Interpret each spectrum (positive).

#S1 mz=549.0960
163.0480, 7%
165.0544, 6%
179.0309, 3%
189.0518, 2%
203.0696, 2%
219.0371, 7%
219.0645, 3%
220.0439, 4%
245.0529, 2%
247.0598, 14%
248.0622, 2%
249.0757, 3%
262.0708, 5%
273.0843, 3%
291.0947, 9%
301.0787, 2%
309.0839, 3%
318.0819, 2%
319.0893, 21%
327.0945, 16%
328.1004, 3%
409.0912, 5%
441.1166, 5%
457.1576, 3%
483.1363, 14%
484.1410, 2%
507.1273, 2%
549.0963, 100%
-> No annotation. Elutes at 240 s.

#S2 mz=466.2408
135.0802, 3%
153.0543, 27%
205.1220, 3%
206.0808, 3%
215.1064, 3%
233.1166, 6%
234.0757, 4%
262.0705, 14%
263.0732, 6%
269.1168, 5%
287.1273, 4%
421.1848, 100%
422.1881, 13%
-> Not annotated. Elutes at 246 s.

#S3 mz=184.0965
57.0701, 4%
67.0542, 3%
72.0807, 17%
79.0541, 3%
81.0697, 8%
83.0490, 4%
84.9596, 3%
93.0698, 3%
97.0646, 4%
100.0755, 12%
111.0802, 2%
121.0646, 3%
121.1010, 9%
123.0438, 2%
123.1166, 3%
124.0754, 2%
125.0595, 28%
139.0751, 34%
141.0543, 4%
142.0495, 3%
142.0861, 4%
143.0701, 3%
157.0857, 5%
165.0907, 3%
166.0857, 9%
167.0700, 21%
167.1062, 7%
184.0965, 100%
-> The ion is C9H14NO3+. Elutes at 235 s.
Peak formulas, by exact mass: 184.0965 precursor; 167.0700 C9H11O3+ (NH3 lost); 166.0857 C9H12NO2+ (H2O lost); 157.0857 C8H13O3+ (HCN lost); 143.0701 C7H11O3+ (C2H3N lost); 142.0861 C7H12NO2+ (C2H2O lost); 142.0495 C6H8NO3+ (C3H6 lost); 141.0543 C7H9O3+ (C2H5N lost); 139.0751 C8H11O2+ (CH3NO lost); 125.0595 C7H9O2+ (C2H5NO lost); 124.0754 C7H10NO+ (C2H4O2 lost); 123.0438 C7H7O2+ (C2H7NO lost); 121.0646 C8H9O+ (CH5NO2 lost); 111.0802 C7H11O+ (C2H3NO2 lost); 100.0755 C5H10NO+ (C4H4O2 lost); 97.0646 C6H9O+ (C3H5NO2 lost); 93.0698 C7H9+ (C2H5NO3 lost); 83.0490 C5H7O+; 81.0697 C6H9+; 79.0541 C6H7+; 72.0807 C4H10N+; 67.0542 C5H7+; 57.0701 C4H9+

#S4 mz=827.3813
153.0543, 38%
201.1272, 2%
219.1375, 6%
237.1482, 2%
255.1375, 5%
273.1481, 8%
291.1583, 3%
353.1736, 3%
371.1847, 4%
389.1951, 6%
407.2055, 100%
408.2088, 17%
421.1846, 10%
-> Not annotated. Elutes at 255 s.

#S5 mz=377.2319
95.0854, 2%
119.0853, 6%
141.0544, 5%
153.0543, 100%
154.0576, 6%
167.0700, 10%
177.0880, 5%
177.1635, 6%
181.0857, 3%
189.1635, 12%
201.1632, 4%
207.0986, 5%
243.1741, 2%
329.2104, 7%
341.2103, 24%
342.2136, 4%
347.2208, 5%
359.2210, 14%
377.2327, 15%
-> The ion is C22H33O5+. Elutes at 258 s.
Peak formulas, by exact mass: 377.2327 precursor; 359.2210 C22H31O4+ (H2O lost); 347.2208 C21H31O4+ (CH2O lost); 341.2103 C22H29O3+ (2 H2O lost); 329.2104 C21H29O3+ (CH4O2 lost); 189.1635 C14H21+; 177.1635 C13H21+; 167.0700 C9H11O3+; 153.0543 C8H9O3+; 141.0544 C7H9O3+; 119.0853 C9H11+

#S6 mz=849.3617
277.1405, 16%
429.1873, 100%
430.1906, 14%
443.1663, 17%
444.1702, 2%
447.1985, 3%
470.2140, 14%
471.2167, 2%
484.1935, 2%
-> Not annotated. Elutes at 255 s.

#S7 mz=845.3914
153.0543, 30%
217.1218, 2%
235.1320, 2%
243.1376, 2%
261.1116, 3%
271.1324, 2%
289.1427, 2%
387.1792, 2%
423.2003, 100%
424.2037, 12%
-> No annotation. Elutes at 234 s.

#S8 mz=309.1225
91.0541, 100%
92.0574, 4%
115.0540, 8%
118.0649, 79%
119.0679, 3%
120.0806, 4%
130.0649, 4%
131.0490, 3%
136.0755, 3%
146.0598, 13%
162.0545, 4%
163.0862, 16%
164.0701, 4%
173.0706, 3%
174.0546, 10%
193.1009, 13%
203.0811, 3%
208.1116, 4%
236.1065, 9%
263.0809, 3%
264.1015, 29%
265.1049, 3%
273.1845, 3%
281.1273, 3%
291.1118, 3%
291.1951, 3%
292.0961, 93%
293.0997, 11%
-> Ion C18H17N2O3+, likely [M+H]+ of C18H16N2O3; structure open. Elutes at 243 s.
Peak formulas, by exact mass: 292.0961 C18H14NO3+ (NH3 lost); 264.1015 C17H14NO2+ (CH3NO lost); 236.1065 C16H14NO+ (C2H3NO2 lost); 208.1116 C15H14N+; 193.1009 C15H13+; 174.0546 C10H8NO2+; 163.0862 C9H11N2O+; 146.0598 C9H8NO+; 120.0806 C8H10N+; 118.0649 C8H8N+; 115.0540 C9H7+; 91.0541 C7H7+

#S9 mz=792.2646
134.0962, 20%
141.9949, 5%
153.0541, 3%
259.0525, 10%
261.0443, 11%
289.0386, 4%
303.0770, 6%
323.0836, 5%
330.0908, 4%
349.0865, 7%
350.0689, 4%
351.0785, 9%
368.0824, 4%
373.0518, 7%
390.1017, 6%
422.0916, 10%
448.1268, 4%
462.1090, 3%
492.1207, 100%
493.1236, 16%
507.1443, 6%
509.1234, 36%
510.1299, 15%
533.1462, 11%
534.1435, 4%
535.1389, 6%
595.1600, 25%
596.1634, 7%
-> Not annotated. Elutes at 253 s.

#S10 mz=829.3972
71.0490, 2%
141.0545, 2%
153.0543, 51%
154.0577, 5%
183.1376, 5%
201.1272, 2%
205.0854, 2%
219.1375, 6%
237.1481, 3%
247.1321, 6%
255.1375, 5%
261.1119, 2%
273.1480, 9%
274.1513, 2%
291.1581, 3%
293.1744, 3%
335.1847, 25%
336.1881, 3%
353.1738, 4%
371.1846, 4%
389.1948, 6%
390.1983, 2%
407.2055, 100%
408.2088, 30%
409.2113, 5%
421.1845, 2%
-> Unassigned. Elutes at 254 s.

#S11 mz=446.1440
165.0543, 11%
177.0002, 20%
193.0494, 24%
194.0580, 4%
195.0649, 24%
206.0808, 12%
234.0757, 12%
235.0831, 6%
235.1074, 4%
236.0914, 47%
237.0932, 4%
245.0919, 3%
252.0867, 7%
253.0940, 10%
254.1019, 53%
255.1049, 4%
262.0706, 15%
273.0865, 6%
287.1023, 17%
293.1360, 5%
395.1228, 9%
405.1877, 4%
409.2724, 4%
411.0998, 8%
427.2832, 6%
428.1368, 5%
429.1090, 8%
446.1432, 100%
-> The ion is C22H24NO9+. Elutes at 241 s.
Peak formulas, by exact mass: 446.1432 precursor; 262.0706 C13H12NO5+; 254.1019 C12H16NO5+; 253.0940 C12H15NO5+•; 252.0867 C12H14NO5+; 236.0914 C12H14NO4+; 235.0831 C12H13NO4+•; 234.0757 C12H12NO4+; 206.0808 C11H12NO3+; 195.0649 C10H11O4+; 193.0494 C10H9O4+; 165.0543 C9H9O3+

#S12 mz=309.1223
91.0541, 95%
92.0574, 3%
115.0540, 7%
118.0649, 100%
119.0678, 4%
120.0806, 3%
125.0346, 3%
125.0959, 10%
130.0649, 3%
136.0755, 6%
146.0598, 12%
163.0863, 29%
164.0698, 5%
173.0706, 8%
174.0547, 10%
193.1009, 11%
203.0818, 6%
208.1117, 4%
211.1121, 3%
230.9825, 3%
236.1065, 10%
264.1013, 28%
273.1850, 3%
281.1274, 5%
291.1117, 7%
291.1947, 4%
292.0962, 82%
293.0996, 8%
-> Ion C18H17N2O3+, likely [M+H]+ of C18H16N2O3; structure open. Elutes at 233 s.
Peak formulas, by exact mass: 292.0962 C18H14NO3+ (NH3 lost); 291.1117 C18H15N2O2+ (H2O lost); 281.1274 C17H17N2O2+ (CO lost); 264.1013 C17H14NO2+ (CH3NO lost); 236.1065 C16H14NO+ (C2H3NO2 lost); 203.0818 C11H11N2O2+; 193.1009 C15H13+; 174.0547 C10H8NO2+; 173.0706 C10H9N2O+; 164.0698 C9H10NO2+; 163.0863 C9H11N2O+; 146.0598 C9H8NO+; 136.0755 C8H10NO+; 118.0649 C8H8N+; 115.0540 C9H7+; 91.0541 C7H7+

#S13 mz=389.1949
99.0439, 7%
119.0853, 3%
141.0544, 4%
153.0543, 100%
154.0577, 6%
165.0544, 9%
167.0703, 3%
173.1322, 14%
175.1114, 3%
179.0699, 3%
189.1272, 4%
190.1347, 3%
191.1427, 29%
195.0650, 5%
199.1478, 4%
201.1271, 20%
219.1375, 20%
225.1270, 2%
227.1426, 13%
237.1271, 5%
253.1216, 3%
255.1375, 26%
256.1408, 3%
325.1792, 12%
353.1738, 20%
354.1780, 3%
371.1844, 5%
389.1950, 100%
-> The ion is C22H29O6+. Likely class: Naphthopyrans. Elutes at 249 s.
Peak formulas, by exact mass: 389.1950 precursor; 371.1844 C22H27O5+ (H2O lost); 353.1738 C22H25O4+ (2 H2O lost); 325.1792 C21H25O3+ (CH2O2 + H2O lost); 255.1375 C17H19O2+; 237.1271 C17H17O+; 227.1426 C16H19O+; 219.1375 C14H19O2+; 201.1271 C14H17O+; 195.0650 C10H11O4+; 191.1427 C13H19O+; 189.1272 C13H17O+; 173.1322 C13H17+; 165.0544 C9H9O3+; 153.0543 C8H9O3+; 99.0439 C5H7O2+

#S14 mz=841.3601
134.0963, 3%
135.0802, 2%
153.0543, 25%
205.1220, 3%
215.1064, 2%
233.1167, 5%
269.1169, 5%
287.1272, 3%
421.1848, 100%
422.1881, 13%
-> No confident match or formula. Elutes at 250 s.

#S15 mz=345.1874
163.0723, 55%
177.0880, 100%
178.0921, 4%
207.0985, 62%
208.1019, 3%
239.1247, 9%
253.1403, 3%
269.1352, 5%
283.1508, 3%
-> The ion is C13H25N6O5+. Another ion of the same compound would help confirm this. Elutes at 260 s.
Peak formulas, by exact mass: 269.1352 C10H17N6O3+ (C3H8O2 lost); 239.1247 C9H15N6O2+; 177.0880 C7H9N6+; 163.0723 C6H7N6+

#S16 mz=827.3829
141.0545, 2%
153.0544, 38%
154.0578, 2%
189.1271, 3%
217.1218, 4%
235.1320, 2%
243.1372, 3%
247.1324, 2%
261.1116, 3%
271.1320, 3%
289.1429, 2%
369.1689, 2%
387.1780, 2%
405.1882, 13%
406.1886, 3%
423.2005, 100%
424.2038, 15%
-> Unassigned. Elutes at 234 s.

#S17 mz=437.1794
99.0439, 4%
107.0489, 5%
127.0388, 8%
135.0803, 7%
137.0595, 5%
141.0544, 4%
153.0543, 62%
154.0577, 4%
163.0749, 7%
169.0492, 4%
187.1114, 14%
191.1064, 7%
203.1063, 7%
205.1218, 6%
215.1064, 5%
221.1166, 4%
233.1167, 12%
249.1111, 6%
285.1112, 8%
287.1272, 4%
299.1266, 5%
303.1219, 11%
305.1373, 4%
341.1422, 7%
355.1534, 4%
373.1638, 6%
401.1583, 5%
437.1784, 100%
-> Ion C22H29O9+, likely [M+H]+ of C22H28O9; structure open. Elutes at 239 s.
Peak formulas, by exact mass: 437.1784 precursor; 401.1583 C22H25O7+ (2 H2O lost); 373.1638 C21H25O6+ (CH2O2 + H2O lost); 355.1534 C21H23O5+ (CH6O4 lost); 305.1373 C17H21O5+; 303.1219 C17H19O5+; 299.1266 C18H19O4+; 287.1272 C17H19O4+; 285.1112 C17H17O4+; 249.1111 C14H17O4+; 233.1167 C14H17O3+; 221.1166 C13H17O3+; 215.1064 C14H15O2+; 205.1218 C13H17O2+; 203.1063 C13H15O2+; 191.1064 C12H15O2+; 187.1114 C13H15O+; 169.0492 C8H9O4+; 163.0749 C10H11O2+; 153.0543 C8H9O3+; 141.0544 C7H9O3+; 137.0595 C8H9O2+; 135.0803 C9H11O+; 127.0388 C6H7O3+; 107.0489 C7H7O+; 99.0439 C5H7O2+
Ranked candidates for C22H28O9 [M+H]+: Aspertetranone D, Cc1oc(=O)c2c(c1C)OC1(C)C(C2O)C(C)C2(O)CC(=O)C(C)(C)C(=O)C2(O)C1O, p=16%; something else, p=84%

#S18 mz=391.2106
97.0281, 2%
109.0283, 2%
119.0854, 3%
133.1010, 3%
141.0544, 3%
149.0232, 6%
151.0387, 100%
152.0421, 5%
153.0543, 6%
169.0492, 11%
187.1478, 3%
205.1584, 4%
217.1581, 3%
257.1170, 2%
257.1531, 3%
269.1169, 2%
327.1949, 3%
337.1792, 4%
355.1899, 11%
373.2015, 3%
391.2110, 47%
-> The ion is C22H31O6+. Elutes at 241 s.
Peak formulas, by exact mass: 391.2110 precursor; 355.1899 C22H27O4+ (2 H2O lost); 169.0492 C8H9O4+; 153.0543 C8H9O3+; 151.0387 C8H7O3+; 149.0232 C8H5O3+

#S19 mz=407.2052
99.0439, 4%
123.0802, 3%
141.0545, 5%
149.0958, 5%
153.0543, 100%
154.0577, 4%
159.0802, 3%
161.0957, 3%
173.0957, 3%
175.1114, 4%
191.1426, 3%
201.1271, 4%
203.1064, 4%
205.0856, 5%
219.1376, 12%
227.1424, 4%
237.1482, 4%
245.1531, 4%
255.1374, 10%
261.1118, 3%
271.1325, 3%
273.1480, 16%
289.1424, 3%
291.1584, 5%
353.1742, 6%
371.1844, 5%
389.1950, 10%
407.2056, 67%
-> The ion is C22H31O7+. Elutes at 253 s.
Peak formulas, by exact mass: 407.2056 precursor; 389.1950 C22H29O6+ (H2O lost); 371.1844 C22H27O5+ (2 H2O lost); 353.1742 C22H25O4+ (3 H2O lost); 291.1584 C17H23O4+; 273.1480 C17H21O3+; 255.1374 C17H19O2+; 245.1531 C16H21O2+; 219.1376 C14H19O2+; 205.0856 C12H13O3+; 201.1271 C14H17O+; 153.0543 C8H9O3+; 149.0958 C10H13O+; 141.0545 C7H9O3+

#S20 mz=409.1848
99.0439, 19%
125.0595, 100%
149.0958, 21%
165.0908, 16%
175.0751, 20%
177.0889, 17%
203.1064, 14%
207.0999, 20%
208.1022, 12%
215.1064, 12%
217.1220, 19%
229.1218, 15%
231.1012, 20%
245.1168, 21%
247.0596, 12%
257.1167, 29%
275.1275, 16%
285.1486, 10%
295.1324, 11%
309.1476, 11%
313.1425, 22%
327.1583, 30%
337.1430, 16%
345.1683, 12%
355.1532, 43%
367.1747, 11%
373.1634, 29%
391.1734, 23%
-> Ion C21H29O8+, likely [M+H]+ of C21H28O8; structure open. Elutes at 240 s.
Peak formulas, by exact mass: 391.1734 C21H27O7+ (H2O lost); 373.1634 C21H25O6+ (2 H2O lost); 367.1747 C19H27O7+ (C2H2O lost); 355.1532 C21H23O5+ (3 H2O lost); 345.1683 C20H25O5+ (CH2O2 + H2O lost); 337.1430 C21H21O4+ (H8O4 lost); 327.1583 C20H23O4+ (CH6O4 lost); 313.1425 C19H21O4+ (C2H8O4 lost); 309.1476 C20H21O3+; 295.1324 C19H19O3+; 285.1486 C18H21O3+; 275.1275 C16H19O4+; 257.1167 C16H17O3+; 247.0596 C13H11O5+; 245.1168 C15H17O3+; 231.1012 C14H15O3+; 229.1218 C15H17O2+; 217.1220 C14H17O2+; 215.1064 C14H15O2+; 203.1064 C13H15O2+; 175.0751 C11H11O2+; 165.0908 C10H13O2+; 149.0958 C10H13O+; 125.0595 C7H9O2+; 99.0439 C5H7O2+

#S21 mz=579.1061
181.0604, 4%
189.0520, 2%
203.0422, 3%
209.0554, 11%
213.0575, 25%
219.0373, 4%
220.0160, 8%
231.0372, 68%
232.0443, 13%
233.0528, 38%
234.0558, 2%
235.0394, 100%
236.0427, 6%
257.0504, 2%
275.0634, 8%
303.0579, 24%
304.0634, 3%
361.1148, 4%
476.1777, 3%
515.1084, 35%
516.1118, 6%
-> No confident match or formula. Elutes at 232 s.

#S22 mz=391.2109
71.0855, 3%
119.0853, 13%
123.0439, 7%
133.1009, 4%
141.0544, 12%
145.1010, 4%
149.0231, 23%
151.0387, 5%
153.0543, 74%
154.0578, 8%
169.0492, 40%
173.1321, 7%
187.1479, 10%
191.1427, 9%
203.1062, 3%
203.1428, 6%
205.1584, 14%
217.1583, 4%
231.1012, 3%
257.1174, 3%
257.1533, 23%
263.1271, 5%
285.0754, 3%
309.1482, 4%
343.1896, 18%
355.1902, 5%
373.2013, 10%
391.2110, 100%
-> The ion is C22H31O6+. Elutes at 256 s.
Peak formulas, by exact mass: 391.2110 precursor; 373.2013 C22H29O5+ (H2O lost); 355.1902 C22H27O4+ (2 H2O lost); 343.1896 C21H27O4+ (CH4O2 lost); 309.1482 C20H21O3+ (C2H10O3 lost); 263.1271 C15H19O4+; 257.1533 C17H21O2+; 257.1174 C16H17O3+; 231.1012 C14H15O3+; 217.1583 C15H21O+; 205.1584 C14H21O+; 203.1428 C14H19O+; 191.1427 C13H19O+; 187.1479 C14H19+; 173.1321 C13H17+; 169.0492 C8H9O4+; 153.0543 C8H9O3+; 151.0387 C8H7O3+; 149.0231 C8H5O3+; 145.1010 C11H13+; 141.0544 C7H9O3+; 133.1009 C10H13+; 123.0439 C7H7O2+; 119.0853 C9H11+; 71.0855 C5H11+

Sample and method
Study organism: Alternaria
Mass spectrometer: Q Exactive
Time: 3 weeks
Method: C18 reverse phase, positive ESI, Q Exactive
Extract: ethyl acetate
Material: fungal culture extract
Data set: Chemical and Genetic Fungal Diversity
